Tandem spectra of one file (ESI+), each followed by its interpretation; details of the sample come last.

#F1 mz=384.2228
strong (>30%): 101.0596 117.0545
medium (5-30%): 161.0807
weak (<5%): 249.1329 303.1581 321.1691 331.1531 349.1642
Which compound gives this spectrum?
C16H34NO9+; most likely C16H30O9 as [M+NH4]+. No structure assigned. Elutes at 347 s.
Ranked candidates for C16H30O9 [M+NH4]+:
  CCOC(=O)CCOCCOCCOCCOCCOCC(=O)OC, p=10%
  COC(=O)COCCOCCOCCOCCOCCOCC(C)=O (in silico), p=5%
  something else, p=85%
Assigned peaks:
  249.1329 C11H21O6+
  161.0807 C7H13O4+
  117.0545 C5H9O3+
  101.0596 C5H9O2+

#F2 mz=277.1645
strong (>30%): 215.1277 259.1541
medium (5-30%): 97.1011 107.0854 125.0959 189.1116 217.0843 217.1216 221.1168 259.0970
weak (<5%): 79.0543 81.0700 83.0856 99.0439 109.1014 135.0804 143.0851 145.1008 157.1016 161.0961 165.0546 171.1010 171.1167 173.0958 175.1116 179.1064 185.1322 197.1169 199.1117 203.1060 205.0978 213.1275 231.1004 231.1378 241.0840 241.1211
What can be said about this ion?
C13H25O6+; most likely C13H24O6 as [M+H]+. No structure assigned. Elutes at 349 s.
Ranked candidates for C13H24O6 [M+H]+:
  bis(2-hydroxyethyl) nonanedioate, O=C(CCCCCCCC(=O)OCCO)OCCO, p=48%
  9-[2-(2-hydroxyethoxy)ethoxy]-9-oxononanoic acid, O=C(O)CCCCCCCC(=O)OCCOCCO, p=10%
  something else, p=42%
Assigned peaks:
  259.1541 C13H23O5+
  215.1277 C11H19O4+
  189.1116 C9H17O4+
  125.0959 C8H13O+
  107.0854 C8H11+
  97.1011 C7H13+
  83.0856 C6H11+

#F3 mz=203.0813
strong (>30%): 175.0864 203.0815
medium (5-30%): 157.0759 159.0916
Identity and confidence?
C11H11N2O2+; most likely C11H10N2O2 as [M+H]+. No structure assigned. Elutes at 350 s.
Ranked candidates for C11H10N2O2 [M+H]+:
  6,7-dimethylquinoxaline-2-carboxylic acid, Cc1cc2ncc(C(=O)O)nc2cc1C, p=29%
  something else, p=71%
Assigned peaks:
  203.0815 C11H11N2O2+ precursor
  175.0864 C10H11N2O+
  159.0916 C10H11N2+
  157.0759 C10H9N2+

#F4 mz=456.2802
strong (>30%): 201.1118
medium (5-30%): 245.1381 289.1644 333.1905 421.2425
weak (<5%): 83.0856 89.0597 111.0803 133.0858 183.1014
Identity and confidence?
C20H42NO10+; most likely C20H38O10 as [M+NH4]+. No structure assigned. Elutes at 350 s.
Ranked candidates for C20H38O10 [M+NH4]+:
  O=C(O)CCCCCCC(=O)OCCOCCOCCOCCOCCOCCO (in silico), p=18%
  something else, p=82%
Assigned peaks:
  421.2425 C20H37O9+
  245.1381 C12H21O5+
  201.1118 C10H17O4+
  183.1014 C10H15O3+
  89.0597 C4H9O2+
  83.0856 C6H11+

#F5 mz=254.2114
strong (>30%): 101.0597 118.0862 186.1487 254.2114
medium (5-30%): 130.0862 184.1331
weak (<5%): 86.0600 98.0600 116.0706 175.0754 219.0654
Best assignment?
Composition C15H28NO2+; not identified further. Elutes at 350 s.
Assigned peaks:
  254.2114 C15H28NO2+ precursor
  186.1487 C10H20NO2+
  184.1331 C10H18NO2+
  130.0862 C6H12NO2+
  118.0862 C5H12NO2+
  116.0706 C5H10NO2+
  101.0597 C5H9O2+

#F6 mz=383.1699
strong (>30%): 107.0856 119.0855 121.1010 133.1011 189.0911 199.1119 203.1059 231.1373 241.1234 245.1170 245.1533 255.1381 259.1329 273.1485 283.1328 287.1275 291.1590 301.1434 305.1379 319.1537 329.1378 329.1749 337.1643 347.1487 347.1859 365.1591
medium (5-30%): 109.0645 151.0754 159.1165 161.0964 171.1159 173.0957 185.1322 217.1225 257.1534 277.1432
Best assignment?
C19H27O8+; most likely C19H26O8 as [M+H]+. No structure assigned. Elutes at 351 s.
Assigned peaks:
  365.1591 C19H25O7+
  347.1487 C19H23O6+
  337.1643 C18H25O6+
  329.1378 C19H21O5+
  319.1537 C18H23O5+
  305.1379 C17H21O5+
  301.1434 C18H21O4+
  291.1590 C17H23O4+
  287.1275 C17H19O4+
  283.1328 C18H19O3+
  277.1432 C16H21O4+
  273.1485 C17H21O3+
  259.1329 C16H19O3+
  257.1534 C17H21O2+
  255.1381 C17H19O2+
  245.1533 C16H21O2+
  245.1170 C15H17O3+
  231.1373 C15H19O2+
  217.1225 C14H17O2+
  203.1059 C13H15O2+
  199.1119 C14H15O+
  189.0911 C12H13O2+
  185.1322 C14H17+
  173.0957 C12H13O+
  171.1159 C13H15+
  161.0964 C11H13O+
  159.1165 C12H15+
  151.0754 C9H11O2+
  133.1011 C10H13+
  121.1010 C9H13+
  119.0855 C9H11+
  109.0645 C7H9O+
  107.0856 C8H11+

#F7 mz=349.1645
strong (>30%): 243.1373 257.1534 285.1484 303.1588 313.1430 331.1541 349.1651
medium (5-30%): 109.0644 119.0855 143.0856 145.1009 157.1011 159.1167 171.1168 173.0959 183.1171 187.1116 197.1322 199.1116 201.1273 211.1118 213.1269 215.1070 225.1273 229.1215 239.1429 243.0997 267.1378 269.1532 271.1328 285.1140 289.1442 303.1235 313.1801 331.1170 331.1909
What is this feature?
Composition C19H25O6+; not identified further. Elutes at 351 s.
Assigned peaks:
  349.1651 C19H25O6+ precursor
  331.1541 C19H23O5+
  313.1430 C19H21O4+
  303.1588 C18H23O4+
  285.1484 C18H21O3+
  271.1328 C17H19O3+
  269.1532 C18H21O2+
  267.1378 C18H19O2+
  257.1534 C17H21O2+
  243.1373 C16H19O2+
  239.1429 C17H19O+
  229.1215 C15H17O2+
  225.1273 C16H17O+
  215.1070 C14H15O2+
  213.1269 C15H17O+
  211.1118 C15H15O+
  201.1273 C14H17O+
  199.1116 C14H15O+
  197.1322 C15H17+
  187.1116 C13H15O+
  183.1171 C14H15+
  173.0959 C12H13O+
  171.1168 C13H15+
  159.1167 C12H15+
  157.1011 C12H13+
  145.1009 C11H13+
  143.0856 C11H11+
  119.0855 C9H11+
  109.0644 C7H9O+

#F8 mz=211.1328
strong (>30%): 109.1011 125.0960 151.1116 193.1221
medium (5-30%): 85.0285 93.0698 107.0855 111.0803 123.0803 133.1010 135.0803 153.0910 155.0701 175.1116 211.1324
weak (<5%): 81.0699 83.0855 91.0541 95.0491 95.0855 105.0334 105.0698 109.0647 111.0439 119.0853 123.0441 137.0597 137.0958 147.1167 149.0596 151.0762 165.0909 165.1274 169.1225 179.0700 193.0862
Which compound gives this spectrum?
C12H19O3+; most likely C12H18O3 as [M+H]+. No structure assigned. Elutes at 354 s.
Assigned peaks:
  211.1324 C12H19O3+ precursor
  193.1221 C12H17O2+
  175.1116 C12H15O+
  165.1274 C11H17O+
  155.0701 C8H11O3+
  153.0910 C9H13O2+
  151.1116 C10H15O+
  151.0762 C9H11O2+
  149.0596 C9H9O2+
  147.1167 C11H15+
  135.0803 C9H11O+
  133.1010 C10H13+
  125.0960 C8H13O+
  123.0803 C8H11O+
  111.0803 C7H11O+
  109.1011 C8H13+
  109.0647 C7H9O+
  107.0855 C8H11+
  105.0698 C8H9+
  95.0855 C7H11+
  93.0698 C7H9+
  85.0285 C4H5O2+

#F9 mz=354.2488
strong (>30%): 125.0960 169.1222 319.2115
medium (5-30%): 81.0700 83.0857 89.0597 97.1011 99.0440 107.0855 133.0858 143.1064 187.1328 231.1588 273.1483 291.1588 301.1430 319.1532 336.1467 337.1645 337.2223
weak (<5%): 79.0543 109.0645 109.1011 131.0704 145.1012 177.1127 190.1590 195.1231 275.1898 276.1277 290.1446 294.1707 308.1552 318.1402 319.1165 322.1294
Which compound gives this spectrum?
C16H36NO7+; most likely C16H32O7 as [M+NH4]+. No structure assigned. Elutes at 354 s.
Assigned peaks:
  337.2223 C16H33O7+
  319.2115 C16H31O6+
  187.1328 C10H19O3+
  169.1222 C10H17O2+
  143.1064 C8H15O2+
  133.0858 C6H13O3+
  131.0704 C6H11O3+
  125.0960 C8H13O+
  107.0855 C8H11+
  99.0440 C5H7O2+
  97.1011 C7H13+
  89.0597 C4H9O2+
  83.0857 C6H11+
  81.0700 C6H9+
  79.0543 C6H7+

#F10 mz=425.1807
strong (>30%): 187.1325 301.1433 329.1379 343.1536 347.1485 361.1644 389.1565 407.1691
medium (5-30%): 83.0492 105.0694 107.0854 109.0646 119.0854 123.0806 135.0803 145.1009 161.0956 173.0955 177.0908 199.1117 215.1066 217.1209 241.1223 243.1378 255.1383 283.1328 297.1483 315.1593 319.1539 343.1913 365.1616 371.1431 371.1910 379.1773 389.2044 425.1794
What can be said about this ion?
C21H29O9+; most likely C21H28O9 as [M+H]+. No structure assigned. Class: Prenol lipids. Elutes at 355 s.
Assigned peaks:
  425.1794 C21H29O9+ precursor
  407.1691 C21H27O8+
  361.1644 C20H25O6+
  347.1485 C19H23O6+
  343.1536 C20H23O5+
  329.1379 C19H21O5+
  319.1539 C18H23O5+
  315.1593 C19H23O4+
  301.1433 C18H21O4+
  297.1483 C19H21O3+
  283.1328 C18H19O3+
  255.1383 C17H19O2+
  243.1378 C16H19O2+
  241.1223 C16H17O2+
  215.1066 C14H15O2+
  199.1117 C14H15O+
  187.1325 C10H19O3+
  177.0908 C11H13O2+
  173.0955 C12H13O+
  161.0956 C11H13O+
  145.1009 C11H13+
  135.0803 C9H11O+
  123.0806 C8H11O+
  119.0854 C9H11+
  109.0646 C7H9O+
  107.0854 C8H11+
  105.0694 C8H9+
  83.0492 C5H7O+

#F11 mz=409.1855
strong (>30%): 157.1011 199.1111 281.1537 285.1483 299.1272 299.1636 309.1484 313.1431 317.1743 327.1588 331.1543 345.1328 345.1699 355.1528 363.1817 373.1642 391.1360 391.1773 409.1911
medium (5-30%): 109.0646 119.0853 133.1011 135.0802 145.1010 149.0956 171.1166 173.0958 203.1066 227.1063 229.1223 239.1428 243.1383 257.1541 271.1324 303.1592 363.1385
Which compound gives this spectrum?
C21H29O8+; most likely C21H28O8 as [M+H]+. No structure assigned. Class: Prenol lipids. Elutes at 357 s.
Assigned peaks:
  373.1642 C21H25O6+
  355.1528 C21H23O5+
  345.1699 C20H25O5+
  345.1328 C19H21O6+
  331.1543 C19H23O5+
  327.1588 C20H23O4+
  317.1743 C19H25O4+
  313.1431 C19H21O4+
  309.1484 C20H21O3+
  303.1592 C18H23O4+
  299.1636 C19H23O3+
  299.1272 C18H19O4+
  285.1483 C18H21O3+
  281.1537 C19H21O2+
  271.1324 C17H19O3+
  257.1541 C17H21O2+
  243.1383 C16H19O2+
  239.1428 C17H19O+
  229.1223 C15H17O2+
  227.1063 C15H15O2+
  203.1066 C13H15O2+
  199.1111 C14H15O+
  173.0958 C12H13O+
  171.1166 C13H15+
  157.1011 C12H13+
  149.0956 C10H13O+
  145.1010 C11H13+
  135.0802 C9H11O+
  133.1011 C10H13+
  119.0853 C9H11+
  109.0646 C7H9O+

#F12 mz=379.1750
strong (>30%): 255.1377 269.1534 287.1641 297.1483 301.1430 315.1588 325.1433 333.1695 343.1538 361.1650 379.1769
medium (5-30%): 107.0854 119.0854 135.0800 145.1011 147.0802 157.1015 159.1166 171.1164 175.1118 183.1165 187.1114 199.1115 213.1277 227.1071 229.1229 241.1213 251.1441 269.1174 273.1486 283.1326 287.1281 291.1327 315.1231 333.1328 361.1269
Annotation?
Composition C20H27O7+; not identified further. Elutes at 357 s.
Assigned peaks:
  379.1769 C20H27O7+ precursor
  361.1650 C20H25O6+
  343.1538 C20H23O5+
  333.1695 C19H25O5+
  333.1328 C18H21O6+
  325.1433 C20H21O4+
  315.1588 C19H23O4+
  315.1231 C18H19O5+
  301.1430 C18H21O4+
  297.1483 C19H21O3+
  287.1641 C18H23O3+
  287.1281 C17H19O4+
  283.1326 C18H19O3+
  273.1486 C17H21O3+
  269.1534 C18H21O2+
  269.1174 C17H17O3+
  255.1377 C17H19O2+
  241.1213 C16H17O2+
  229.1229 C15H17O2+
  227.1071 C15H15O2+
  213.1277 C15H17O+
  199.1115 C14H15O+
  187.1114 C13H15O+
  183.1165 C14H15+
  175.1118 C12H15O+
  171.1164 C13H15+
  159.1166 C12H15+
  157.1015 C12H13+
  147.0802 C10H11O+
  145.1011 C11H13+
  135.0800 C9H11O+
  119.0854 C9H11+
  107.0854 C8H11+

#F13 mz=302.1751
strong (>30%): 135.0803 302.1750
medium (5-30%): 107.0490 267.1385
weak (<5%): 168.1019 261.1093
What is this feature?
Composition C18H24NO3+; not identified further. Class: Benzene and substituted derivatives. Elutes at 359 s.
Assigned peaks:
  302.1750 C18H24NO3+ precursor
  267.1385 C18H19O2+
  135.0803 C9H11O+
  107.0490 C7H7O+

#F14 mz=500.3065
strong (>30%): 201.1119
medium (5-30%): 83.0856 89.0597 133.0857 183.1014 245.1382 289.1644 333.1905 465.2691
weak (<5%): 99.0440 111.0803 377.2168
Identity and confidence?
C22H46NO11+; most likely C22H42O11 as [M+NH4]+. No structure assigned. Elutes at 359 s.
Assigned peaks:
  465.2691 C22H41O10+
  245.1382 C12H21O5+
  201.1119 C10H17O4+
  183.1014 C10H15O3+
  133.0857 C6H13O3+
  89.0597 C4H9O2+
  83.0856 C6H11+

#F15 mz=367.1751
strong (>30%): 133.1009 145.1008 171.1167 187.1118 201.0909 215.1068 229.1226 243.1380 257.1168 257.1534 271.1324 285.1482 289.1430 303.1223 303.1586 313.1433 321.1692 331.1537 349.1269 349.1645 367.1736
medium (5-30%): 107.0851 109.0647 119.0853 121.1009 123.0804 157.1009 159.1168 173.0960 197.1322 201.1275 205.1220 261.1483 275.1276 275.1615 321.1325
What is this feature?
C19H27O7+; most likely C19H26O7 as [M+H]+. No structure assigned. Elutes at 361 s.
Assigned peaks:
  367.1736 C19H27O7+ precursor
  349.1645 C19H25O6+
  331.1537 C19H23O5+
  321.1692 C18H25O5+
  321.1325 C17H21O6+
  313.1433 C19H21O4+
  303.1586 C18H23O4+
  303.1223 C17H19O5+
  289.1430 C17H21O4+
  285.1482 C18H21O3+
  275.1276 C16H19O4+
  271.1324 C17H19O3+
  261.1483 C16H21O3+
  257.1534 C17H21O2+
  257.1168 C16H17O3+
  243.1380 C16H19O2+
  229.1226 C15H17O2+
  215.1068 C14H15O2+
  205.1220 C13H17O2+
  201.1275 C14H17O+
  201.0909 C13H13O2+
  197.1322 C15H17+
  187.1118 C13H15O+
  173.0960 C12H13O+
  171.1167 C13H15+
  159.1168 C12H15+
  157.1009 C12H13+
  145.1008 C11H13+
  133.1009 C10H13+
  123.0804 C8H11O+
  121.1009 C9H13+
  119.0853 C9H11+
  109.0647 C7H9O+
  107.0851 C8H11+

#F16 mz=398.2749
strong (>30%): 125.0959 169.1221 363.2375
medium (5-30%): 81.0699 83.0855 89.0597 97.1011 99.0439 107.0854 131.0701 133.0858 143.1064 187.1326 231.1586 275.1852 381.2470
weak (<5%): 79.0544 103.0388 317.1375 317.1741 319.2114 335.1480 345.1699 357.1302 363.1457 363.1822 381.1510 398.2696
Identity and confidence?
C18H40NO8+; most likely C18H36O8 as [M+NH4]+. No structure assigned. Elutes at 362 s.
Assigned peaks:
  381.2470 C18H37O8+
  363.2375 C18H35O7+
  187.1326 C10H19O3+
  169.1221 C10H17O2+
  143.1064 C8H15O2+
  133.0858 C6H13O3+
  131.0701 C6H11O3+
  125.0959 C8H13O+
  107.0854 C8H11+
  99.0439 C5H7O2+
  97.1011 C7H13+
  89.0597 C4H9O2+
  83.0855 C6H11+
  81.0699 C6H9+

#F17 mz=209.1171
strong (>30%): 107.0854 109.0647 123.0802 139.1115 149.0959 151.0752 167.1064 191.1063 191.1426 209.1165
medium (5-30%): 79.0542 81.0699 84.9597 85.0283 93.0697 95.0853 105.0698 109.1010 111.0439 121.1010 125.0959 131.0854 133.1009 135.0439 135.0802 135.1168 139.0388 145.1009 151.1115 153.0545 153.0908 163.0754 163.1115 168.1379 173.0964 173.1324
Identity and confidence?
Composition C12H17O3+; not identified further. Elutes at 364 s.
Assigned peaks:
  209.1165 C12H17O3+ precursor
  191.1063 C12H15O2+
  173.0964 C12H13O+
  167.1064 C10H15O2+
  163.1115 C11H15O+
  163.0754 C10H11O2+
  153.0908 C9H13O2+
  153.0545 C8H9O3+
  151.1115 C10H15O+
  151.0752 C9H11O2+
  149.0959 C10H13O+
  145.1009 C11H13+
  139.1115 C9H15O+
  139.0388 C7H7O3+
  135.1168 C10H15+
  135.0802 C9H11O+
  135.0439 C8H7O2+
  133.1009 C10H13+
  131.0854 C10H11+
  125.0959 C8H13O+
  123.0802 C8H11O+
  121.1010 C9H13+
  111.0439 C6H7O2+
  109.1010 C8H13+
  109.0647 C7H9O+
  107.0854 C8H11+
  105.0698 C8H9+
  95.0853 C7H11+
  93.0697 C7H9+
  85.0283 C4H5O2+
  81.0699 C6H9+
  79.0542 C6H7+

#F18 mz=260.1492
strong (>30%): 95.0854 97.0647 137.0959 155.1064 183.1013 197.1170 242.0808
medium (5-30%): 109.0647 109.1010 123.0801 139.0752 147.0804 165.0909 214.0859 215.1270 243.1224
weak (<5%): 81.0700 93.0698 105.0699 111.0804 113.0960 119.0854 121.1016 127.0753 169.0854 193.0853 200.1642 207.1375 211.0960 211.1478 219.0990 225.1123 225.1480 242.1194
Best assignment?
Composition C12H22NO5+; not identified further. Elutes at 364 s.
Assigned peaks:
  243.1224 C12H19O5+
  225.1123 C12H17O4+
  215.1270 C11H19O4+
  197.1170 C11H17O3+
  183.1013 C10H15O3+
  165.0909 C10H13O2+
  155.1064 C9H15O2+
  147.0804 C10H11O+
  139.0752 C8H11O2+
  137.0959 C9H13O+
  123.0801 C8H11O+
  119.0854 C9H11+
  109.1010 C8H13+
  109.0647 C7H9O+
  97.0647 C6H9O+
  95.0854 C7H11+

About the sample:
Source given for the study: environmental samples
Instrument: Q Exactive
Preparation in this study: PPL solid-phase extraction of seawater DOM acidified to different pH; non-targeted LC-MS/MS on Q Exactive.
Sample: setting: coastal pier, seawater; treatment: sample pH 3 before extraction; extract: PPL solid-phase extraction at pH 3; material: seawater dissolved organic matter
Study: Non-targted LC-MS/MS of SIO Pier DOM samples pH-opti
